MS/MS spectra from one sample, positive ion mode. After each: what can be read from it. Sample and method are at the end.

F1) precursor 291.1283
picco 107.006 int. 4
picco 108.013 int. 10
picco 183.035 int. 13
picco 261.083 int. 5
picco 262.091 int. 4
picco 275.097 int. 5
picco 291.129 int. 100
Ion C20H20P+, likely [M]+ of C20H20P; structure open. Class: Benzene and substituted derivatives. Elutes at 302 s.
Possible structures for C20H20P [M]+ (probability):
- Ethyltriphenylphosphonium, CC[P+](c1ccccc1)(c1ccccc1)c1ccccc1 0.32
- none of these 0.68
Annotated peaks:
- 107.006 C6H4P+
- 183.035 C12H8P+
- 261.083 C18H14P+ (C2H6 lost)
- 275.097 C19H16P+ (CH4 lost)
- 291.129 precursor

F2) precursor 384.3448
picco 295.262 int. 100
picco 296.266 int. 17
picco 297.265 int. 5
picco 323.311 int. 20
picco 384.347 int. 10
Ion formula C23H46NO3+; adduct and structure open. Elutes at 487 s.
Annotated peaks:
- 295.262 C19H35O2+ (C4H11NO lost)
- 384.347 precursor

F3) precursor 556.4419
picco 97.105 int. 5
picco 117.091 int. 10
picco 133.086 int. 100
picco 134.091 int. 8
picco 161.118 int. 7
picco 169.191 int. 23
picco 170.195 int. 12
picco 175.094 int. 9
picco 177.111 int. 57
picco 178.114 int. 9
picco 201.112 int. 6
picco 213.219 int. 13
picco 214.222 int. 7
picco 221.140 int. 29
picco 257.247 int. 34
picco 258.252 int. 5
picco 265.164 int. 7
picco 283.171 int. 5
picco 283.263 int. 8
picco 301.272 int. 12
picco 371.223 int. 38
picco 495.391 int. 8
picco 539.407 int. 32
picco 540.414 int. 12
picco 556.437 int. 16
Ion formula C28H62NO9+; adduct and structure open. Elutes at 520 s.
Annotated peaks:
- 117.091 C6H13O2+
- 133.086 C6H13O3+
- 161.118 C8H17O3+
- 177.111 C8H17O4+
- 201.112 C10H17O4+
- 213.219 C14H29O+
- 257.247 C16H33O2+
- 265.164 C12H25O6+
- 283.263 C18H35O2+
- 301.272 C18H37O3+
- 371.223 C16H35O9+
- 495.391 C26H55O8+ (C2H7NO lost)
- 540.414 C27H58NO9+ (CH4 lost)
- 556.437 precursor

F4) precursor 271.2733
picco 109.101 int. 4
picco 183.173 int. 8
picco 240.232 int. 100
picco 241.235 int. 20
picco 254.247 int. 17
Ion C16H35N2O+, likely [M+H]+ of C16H34N2O; structure open. Elutes at 375 s.
Possible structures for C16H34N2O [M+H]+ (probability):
- N-[3-(methylamino)propyl]dodecanamide, CCCCCCCCCCCC(=O)NCCCNC 0.30
- N-(3-aminopropyl)-N-methyldodecanamide, CCCCCCCCCCCC(=O)N(C)CCCN 0.07
- none of these 0.63
Annotated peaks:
- 109.101 C8H13+
- 183.173 C12H23O+ (C4H12N2 lost)
- 240.232 C15H30NO+ (CH5N lost)
- 254.247 C16H32NO+ (NH3 lost)

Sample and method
Study organism: Homo sapiens
Mass spectrometer: maXis
Preparation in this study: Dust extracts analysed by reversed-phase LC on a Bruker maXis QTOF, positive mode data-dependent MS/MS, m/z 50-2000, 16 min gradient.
Health: no asthma
Material: child mattress dust
Dataset: Mattress Dust
